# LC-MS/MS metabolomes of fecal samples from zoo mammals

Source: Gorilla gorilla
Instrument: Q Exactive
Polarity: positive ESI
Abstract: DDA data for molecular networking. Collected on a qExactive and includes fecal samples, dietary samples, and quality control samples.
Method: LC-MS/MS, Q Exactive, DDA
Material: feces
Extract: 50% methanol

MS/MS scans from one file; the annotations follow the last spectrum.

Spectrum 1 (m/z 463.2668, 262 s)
69.0700 13 C5H9+
95.0854 31 C7H11+
107.0854 11 C8H11+
109.1010 14 C8H13+
121.1012 16 C9H13+
137.0961 14 C9H13O+
151.1116 19 C10H15O+
165.0910 29 C10H13O2+
191.1062 12 C12H15O2+
217.1220 12 C14H17O2+
219.1375 13 C14H19O2+
231.1376 12 C15H19O2+
243.1379 26 C16H19O2+
257.1530 13 C17H21O2+
267.1376 12
301.2159 12 C20H29O2+
303.1587 15 C18H23O4+
307.1685 12
307.2054 19
311.1637 11
321.2200 15 C23H29O+
323.1999 11
325.2151 33 C22H29O2+
339.2311 32 C23H31O2+
349.2156 41 C24H29O2+
357.2412 17 C23H33O3+
363.2317 21 C25H31O2+
367.2266 56 C24H31O3+
381.2414 26 C25H33O3+
385.2368 100 C24H33O4+
391.2262 18 C26H31O3+
399.2525 15 C25H35O4+
403.2475 33 C24H35O5+
409.2370 34 C26H33O4+
427.2473 31 C26H35O5+
445.2575 21 C26H37O6+
Spectrum 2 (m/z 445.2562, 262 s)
69.0700 20 C5H9+
95.0854 22 C7H11+
109.1011 16 C8H13+
137.0961 21 C9H13O+
165.0911 21 C10H13O2+
171.1168 24 C13H15+
197.1325 18 C15H17+
213.1270 24 C15H17O+
225.1275 22 C16H17O+
231.1374 20 C15H19O2+
239.1429 23 C17H19O+
243.1376 100 C16H19O2+
257.1532 35 C17H21O2+
265.1584 19 C19H21O+
267.1378 17 C18H19O2+
285.1482 27 C18H21O3+
293.1536 19
303.1584 86 C18H23O4+
307.1682 18
307.2051 41 C22H27O+
311.1636 20 C20H23O3+
321.2197 28
323.1998 17 C22H27O2+
325.2153 65 C22H29O2+
331.2046 17 C24H27O+
339.2312 46 C23H31O2+
349.2158 76 C24H29O2+
363.2316 28 C25H31O2+
367.2261 70 C24H31O3+
381.2419 33 C25H33O3+
385.2370 92 C24H33O4+
391.2256 23 C26H31O3+
399.2530 18 C25H35O4+
409.2363 47 C26H33O4+
427.2474 29 C26H35O5+
445.2569 28 precursor
Spectrum 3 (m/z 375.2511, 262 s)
83.0855 16 C6H11+
95.0855 27 C7H11+
109.1013 22 C8H13+
119.0856 17 C9H11+
121.1011 13 C9H13+
123.1166 14 C9H15+
133.1012 12 C10H13+
135.1168 26 C10H15+
137.0961 19 C9H13O+
137.1325 14 C10H17+
145.1012 28 C11H13+
147.1169 13 C11H15+
159.1169 25 C12H15+
161.1324 45 C12H17+
171.1167 15 C13H15+
173.1324 40 C13H17+
187.1479 44 C14H19+
203.1431 11 C14H19O+
213.1633 13 C16H21+
215.1430 17 C15H19O+
221.1535 13 C14H21O2+
227.1428 50 C16H19O+
233.1534 60 C15H21O2+
237.1638 18
241.1583 42 C17H21O+
245.1535 50 C16H21O2+
255.1741 25 C18H23O+
259.1689 32 C17H23O2+
273.1848 30 C18H25O2+
297.1854 11 C20H25O2+
297.2209 56 C21H29O+
315.2311 100 C21H31O2+
329.2470 12 C22H33O2+
339.2314 28 C23H31O2+
357.2420 22 C23H33O3+
375.2524 37 precursor
Spectrum 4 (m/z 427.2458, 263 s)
69.0700 19 C5H9+
95.0854 17 C7H11+
107.0853 17 C8H11+
121.1012 33 C9H13+
135.0802 38 C9H11O+
157.1013 17 C12H13+
159.1165 20 C12H15+
165.0911 19 C10H13O2+
171.1173 27 C13H15+
175.1113 19 C12H15O+
191.1072 19 C12H15O2+
209.1324 17 C16H17+
213.1272 58 C15H17O+
217.1225 19 C14H17O2+
225.1267 20 C16H17O+
231.1376 41 C15H19O2+
239.1431 18 C17H19O+
267.1376 34 C18H19O2+
297.2202 19 C21H29O+
302.1389 17
305.1886 20
307.1684 24 C21H23O2+
311.1273 21 C19H19O4+
321.2206 23 C23H29O+
323.2000 18 C22H27O2+
325.2150 17 C22H29O2+
331.2041 22
339.2314 75 C23H31O2+
349.2161 60 C24H29O2+
363.2315 51 C25H31O2+
365.2106 17 C24H29O3+
367.2270 78 C24H31O3+
381.2418 67 C25H33O3+
391.2260 51 C26H31O3+
409.2366 100 C26H33O4+
427.2486 48 precursor
Spectrum 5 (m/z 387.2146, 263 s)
95.0856 22 C7H11+
119.0857 14 C9H11+
137.0961 14 C9H13O+
145.1010 14 C11H13+
157.1014 16 C12H13+
165.0909 15 C10H13O2+
169.1013 14 C13H13+
181.1011 16 C14H13+
185.0961 19 C13H13O+
199.1116 38 C14H15O+
211.1113 14 C15H15O+
213.1281 18 C15H17O+
215.1068 14 C14H15O2+
225.1267 18 C16H17O+
227.1061 20 C15H15O2+
249.1634 21 C19H21+
263.1790 23 C20H23+
265.1562 22
267.1370 15 C18H19O2+
267.1738 21 C19H23O+
281.1894 35 C20H25O+
283.1694 22 C19H23O2+
287.1795 14 C22H23+
291.1741 52 C21H23O+
299.2007 13 C20H27O2+
305.1890 39 C22H25O+
307.1687 13 C21H23O2+
309.1843 100 C21H25O2+
323.2003 77 C22H27O2+
325.1786 17 C21H25O3+
327.1947 85 C21H27O3+
333.1847 37 C23H25O2+
341.2103 50 C22H29O3+
351.1946 88 C23H27O3+
369.2054 92 C23H29O4+
387.2141 61 precursor
Spectrum 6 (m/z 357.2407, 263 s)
81.0698 9 C6H9+
83.0857 10 C6H11+
95.0854 25 C7H11+
107.0855 9 C8H11+
109.1011 25 C8H13+
115.0868 10
119.0857 10 C9H11+
121.1013 25 C9H13+
123.1166 9 C9H15+
135.1168 19 C10H15+
137.0963 10 C9H13O+
145.1009 22 C11H13+
147.1168 22 C11H15+
157.1017 10 C12H13+
159.1171 23 C12H15+
161.1322 21 C12H17+
171.1165 11 C13H15+
173.0958 10 C12H13O+
173.1329 10 C13H17+
175.1120 10 C12H15O+
185.1331 17 C14H17+
187.1482 20 C14H19+
197.1328 19 C15H17+
213.1265 10 C15H17O+
215.1434 34 C15H19O+
227.1431 9 C16H19O+
237.1636 20 C18H21+
251.1802 18 C19H23+
255.1741 16 C18H23O+
297.1841 38 C20H25O2+
297.2211 48 C21H29O+
315.1957 10 C20H27O3+
315.2300 11
321.2214 25 C23H29O+
339.2324 100 C23H31O2+
357.2418 85 precursor
Spectrum 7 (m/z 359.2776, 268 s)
67.0543 10 C5H7+
69.0699 25 C5H9+
81.0698 69 C6H9+
83.0855 12 C6H11+
85.0647 20 C5H9O+
93.0698 26 C7H9+
95.0855 74 C7H11+
97.1012 41 C7H13+
99.0804 12 C6H11O+
105.0700 9 C8H9+
107.0854 47 C8H11+
109.1011 34 C8H13+
111.0803 27 C7H11O+
111.1168 21
119.0859 9 C9H11+
121.1011 38 C9H13+
123.1167 100 C9H15+
125.0960 10 C8H13O+
133.1009 11
135.1167 33 C10H15+
137.1325 45 C10H17+
139.1116 35 C9H15O+
141.1275 9 C9H17O+
147.1165 11 C11H15+
149.1324 91 C11H17+
151.1119 8 C10H15O+
153.1273 19 C10H17O+
155.1427 9
157.1224 13
161.1326 9
163.1480 21
169.1223 13 C10H17O2+
175.1480 8
187.1330 16
216.1016 8
305.2469 30 C20H33O2+
Spectrum 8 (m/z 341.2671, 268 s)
55.0546 8 C4H7+
57.0702 7 C4H9+
67.0546 13 C5H7+
69.0699 29 C5H9+
81.0698 63 C6H9+
83.0856 23 C6H11+
85.0648 33 C5H9O+
86.0965 6
93.0698 26 C7H9+
95.0855 100 C7H11+
97.0647 14 C6H9O+
97.1011 31 C7H13+
99.0804 17 C6H11O+
105.0700 7 C8H9+
107.0854 44 C8H11+
109.1012 47 C8H13+
111.0805 51 C7H11O+
111.1168 16 C8H15+
119.0854 8 C9H11+
121.1012 35 C9H13+
123.1168 78 C9H15+
125.0958 11 C8H13O+
133.1011 15 C10H13+
135.1171 30 C10H15+
137.1323 31 C10H17+
139.1117 43 C9H15O+
147.1172 13 C11H15+
149.1325 76 C11H17+
153.1270 26 C10H17O+
154.1222 8
157.1224 14
163.1485 19 C12H19+
165.1277 7 C11H17O+
277.2540 7
305.2477 36 C20H33O2+
323.2595 6
Spectrum 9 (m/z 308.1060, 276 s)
211.0544 3
229.0648 17 C17H9O+
237.0708 3
243.0804 2
249.0699 18
255.0807 14 C19H11O+
266.0944 7
267.0802 100 C20H11O+
285.0908 27
290.0964 6 C22H12N+
Spectrum 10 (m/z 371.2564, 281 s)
55.0546 8
81.0700 6 C6H9+
95.0856 12 C7H11+
101.0597 33 C5H9O2+
105.0697 6 C8H9+
107.0856 15 C8H11+
109.1011 6 C8H13+
111.0439 16
119.0856 6 C9H11+
121.1011 10 C9H13+
129.0546 17
133.1012 7 C10H13+
145.1010 16 C11H13+
147.0657 11
147.1168 8 C11H15+
157.1012 11 C12H13+
159.1167 17 C12H15+
171.1169 6 C13H15+
173.1325 6 C13H17+
185.1326 8 C14H17+
197.1319 10 C15H17+
211.1481 7 C16H19+
213.1636 7 C16H21+
225.1636 10 C17H21+
227.1426 9 C16H19O+
241.1580 6
243.1743 5
245.1542 15 C16H21O2+
252.1865 9 C19H24+•
253.1940 11
259.1689 17 C17H23O2+
270.1975 8
271.2052 9
335.2375 13 C24H31O+
353.2472 81 C24H33O2+
371.2581 100 precursor
Spectrum 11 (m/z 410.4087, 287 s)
98.0963 8 C6H12N+
100.1120 100 C6H14N+
199.1796 2
365.3532 11 C23H45N2O+
410.4102 52 precursor
Spectrum 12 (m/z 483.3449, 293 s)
69.0701 34 C5H9+
81.0699 64 C6H9+
83.0855 34 C6H11+
85.0648 40 C5H9O+
95.0854 76 C7H11+
105.0701 30 C8H9+
107.0855 42 C8H11+
109.1012 57 C8H13+
119.0856 32 C9H11+
121.1011 59 C9H13+
123.1168 100 C9H15+
131.0857 31 C10H11+
133.1011 61 C10H13+
135.1170 33 C10H15+
137.1323 28
141.1273 81
143.0856 18 C11H11+
145.1013 54 C11H13+
147.1168 49 C11H15+
149.1328 28 C11H17+
157.1017 24 C12H13+
159.1167 64 C12H15+
161.1322 43 C12H17+
171.1163 31 C13H15+
173.1324 47 C13H17+
183.1165 18 C14H15+
185.1323 29 C14H17+
199.1473 20 C15H19+
217.1221 19
237.1638 29
325.2159 31
343.2265 20
419.3299 32
437.3418 19 C30H45O2+
465.3366 39 C31H45O3+
483.3476 23 precursor
Spectrum 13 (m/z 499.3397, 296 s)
69.0700 17 C5H9+
81.0698 33 C6H9+
83.0855 49 C6H11+
93.0699 18 C7H9+
95.0489 31 C6H7O+
95.0855 54 C7H11+
105.0700 12 C8H9+
107.0854 20 C8H11+
109.0651 14 C7H9O+
109.1014 25 C8H13+
119.0855 20 C9H11+
121.1012 43 C9H13+
123.0804 13 C8H11O+
123.1167 100 C9H15+
131.0855 15 C10H11+
133.1014 30 C10H13+
135.1167 16 C10H15+
137.1327 30 C10H17+
145.1013 24 C11H13+
147.1168 22 C11H15+
157.1013 16 C12H13+
159.1171 27 C12H15+
161.1324 24 C12H17+
165.1273 50 C11H17O+
171.1170 17 C13H15+
173.1325 22 C13H17+
185.1327 17 C14H17+
237.1634 52 C18H21+
239.1796 13 C18H23+
255.1743 16 C18H23O+
283.1694 47 C19H23O2+
301.1798 34 C19H25O3+
319.1906 13 C19H27O4+
481.1848 17
481.3304 32 C31H45O4+
499.3412 31 precursor
Spectrum 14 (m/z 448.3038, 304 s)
76.0394 13 C2H6NO2+
81.0701 6 C6H9+
95.0854 5 C7H11+
107.0854 11 C8H11+
109.1012 16 C8H13+
121.1012 15 C9H13+
133.1016 5 C10H13+
135.1170 6 C10H15+
145.1010 6 C11H13+
147.1166 22 C11H15+
149.1324 15 C11H17+
159.1166 11 C12H15+
161.1322 20 C12H17+
163.1476 5 C12H19+
185.1319 4 C14H17+
189.1649 6
199.1468 13
201.1634 17 C15H21+
203.1794 5 C15H23+
213.1633 13 C16H21+
215.1795 28 C16H23+
227.1424 4 C16H19O+
227.1790 9 C17H23+
233.1530 5 C15H21O2+
245.1535 10 C16H21O2+
255.1745 13 C18H23O+
259.1688 13 C17H23O2+
309.2573 90 C23H33+
319.2419 25 C24H31+
327.2677 94 C23H35O+
337.2529 68 C24H33O+
355.2629 100 C24H35O2+
373.2725 24 C24H37O3+
412.2835 12 C26H38NO3+
430.2932 4
448.3031 11 precursor
Spectrum 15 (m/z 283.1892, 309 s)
67.0544 20 C5H7+
81.0699 48 C6H9+
83.0855 20 C6H11+
93.0699 16 C7H9+
95.0854 64 C7H11+
97.1013 17 C7H13+
107.0853 15 C8H11+
109.1011 56 C8H13+
119.0857 22 C9H11+
121.0649 22 C8H9O+
121.1012 33 C9H13+
123.0802 12 C8H11O+
123.1170 20 C9H15+
125.0963 19 C8H13O+
131.0490 38 C9H7O+
131.0856 12 C10H11+
132.0524 7
133.1016 15 C10H13+
135.1169 28 C10H15+
137.0961 16 C9H13O+
139.0753 100 C8H11O2+
145.1012 18 C11H13+
149.0961 16 C10H13O+
152.1065 7
153.0910 61 C9H13O2+
159.1167 7
191.1789 27 C14H23+
201.1635 80 C15H21+
211.1480 13 C16H19+
217.0490 12
219.1737 41 C15H23O+
229.1583 17 C16H21O+
237.1852 38 C15H25O2+
247.1693 48 C16H23O2+
265.1789 34 C16H25O3+
283.1895 69 precursor
Spectrum 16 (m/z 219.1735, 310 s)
67.0543 4 C5H7+
79.0541 3
81.0005 3
81.0698 6 C6H9+
85.0647 4 C5H9O+
91.0542 4 C7H7+
93.0700 4 C7H9+
95.0855 4 C7H11+
97.0647 3
105.0699 4 C8H9+
105.9629 5
107.0854 6 C8H11+
109.1011 3 C8H13+
119.0854 10 C9H11+
121.1012 19 C9H13+
123.0804 4 C8H11O+
125.0189 3
131.0014 5
131.0854 9 C10H11+
133.1012 10 C10H13+
135.1167 17 C10H15+
137.0960 7 C9H13O+
145.1010 13 C11H13+
147.1167 3
149.0121 13
155.0294 16
155.9332 2
159.1168 9 C12H15+
161.1324 3
173.1325 8 C13H17+
175.1478 5 C13H19+
177.0069 6
177.9831 4
195.0718 4
201.1636 74 C15H21+
219.1741 100 precursor
Spectrum 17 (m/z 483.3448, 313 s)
69.0700 16 C5H9+
81.0699 42 C6H9+
83.0855 34 C6H11+
85.0647 21 C5H9O+
93.0701 12 C7H9+
95.0855 41 C7H11+
105.0697 14 C8H9+
107.0855 29 C8H11+
109.1012 44 C8H13+
119.0854 19 C9H11+
121.1012 34 C9H13+
123.1167 100 C9H15+
131.0854 13 C10H11+
133.1010 30 C10H13+
135.1169 19 C10H15+
137.1325 16
141.1273 44
145.1011 28 C11H13+
147.1169 28 C11H15+
149.1323 14 C11H17+
157.1011 11 C12H13+
159.1167 34 C12H15+
161.1323 26 C12H17+
163.1485 14 C12H19+
171.1169 18 C13H15+
173.1328 20 C13H17+
185.1328 18 C14H17+
187.1477 15 C14H19+
215.1796 15
231.1378 11
237.1647 12
325.2158 13
419.3300 16
447.3266 13
465.3361 22 C31H45O3+
483.3454 15 precursor
Spectrum 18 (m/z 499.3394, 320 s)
69.0700 12 C5H9+
81.0701 33 C6H9+
83.0856 34 C6H11+
85.0648 25 C5H9O+
95.0855 30 C7H11+
99.0804 23 C6H11O+
105.0697 24 C8H9+
107.0856 22 C8H11+
109.1010 46 C8H13+
111.0806 70 C7H11O+
113.0962 20 C7H13O+
121.1013 36 C9H13+
123.1167 12 C9H15+
129.0909 100 C7H13O2+
131.0856 28 C10H11+
133.1012 33 C10H13+
135.1169 35 C10H15+
137.0960 32 C9H13O+
145.1012 26 C11H13+
147.1171 25 C11H15+
157.1012 13 C12H13+
159.1169 68 C12H15+
161.1327 32 C12H17+
171.1166 34 C13H15+
173.1329 37 C13H17+
185.1325 22 C14H17+
187.1485 21 C14H19+
189.1636 21 C14H21+
197.1327 13 C15H17+
199.1481 12 C15H19+
205.1221 26 C13H17O2+
217.1222 21 C14H17O2+
231.1745 11 C16H23O+
325.2154 23 C22H29O2+
463.3198 24 C31H43O3+
481.3335 29

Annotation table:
1 (463.2668): Ion formula C26H39O7+; adduct and structure open.
2 (445.2562): Ion formula C26H37O6+; adduct and structure open.
3 (375.2511): Ion formula C23H35O4+; adduct and structure open.
4 (427.2458): Ion formula C26H35O5+; adduct and structure open.
5 (387.2146): Ion formula C23H31O5+; adduct and structure open.
6 (357.2407): Ion formula C23H33O3+; adduct and structure open.
7 (359.2776): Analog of FA 18:1;O2; mass difference +44.0262, +C2H4O. Likely C20H38O5, observed as [M+H]+. The scaffold is a hypothesis.
8 (341.2671): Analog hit: FA 18:1;O2 | [M+H-H2O]+ | delta +44.0262 | +C2H4O. Ion formula C20H37O4+. The formula is firmer than the structure.
9 (308.1060): Formula only (level 4): ion C22H14NO+; adduct uncertain.
10 (371.2564): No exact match. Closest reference: cholic acid, CC(CCC(=O)O)C1CCC2C3C(O)CC4CC(O)CCC4(C)C3CC(O)C12C ([M+H-2H2O]+ 373.2737), shifted by -2.0157 (-H2). Ion formula C24H35O3+. The scaffold is a hypothesis.
11 (410.4087): C25H52N3O+; most likely C25H51N3O as [M+H]+. No structure assigned.
12 (483.3449): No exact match. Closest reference: enoxolone, CC1(C(=O)O)CCC2(C)CCC3(C)C(=CC(=O)C4C5(C)CCC(O)C(C)(C)C5CCC43C)C2C1 ([M+H-H2O]+ 453.3363), shifted by +30.0106 (+CH2O). Ion formula C31H47O4+. The formula is firmer than the structure.
13 (499.3397): Ion formula C31H47O5+; adduct and structure open. Likely class: Prenol lipids.
14 (448.3038): Ion formula C26H42NO5+; adduct and structure open. Likely class: Steroids and steroid derivatives.
15 (283.1892): Ion formula C16H27O4+; adduct and structure open.
16 (219.1735): Ion formula C15H23O+; adduct and structure open.
17 (483.3448): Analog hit: enoxolone | CC1(C(=O)O)CCC2(C)CCC3(C)C(=CC(=O)C4C5(C)CCC(O)C(C)(C)C5CCC43C)C2C1 | [M+H-H2O]+ | delta +30.0106 | +CH2O. That gives C31H47O4+. The link is tentative.
18 (499.3394): Ion formula C31H47O5+; adduct and structure open. Likely class: Prenol lipids.
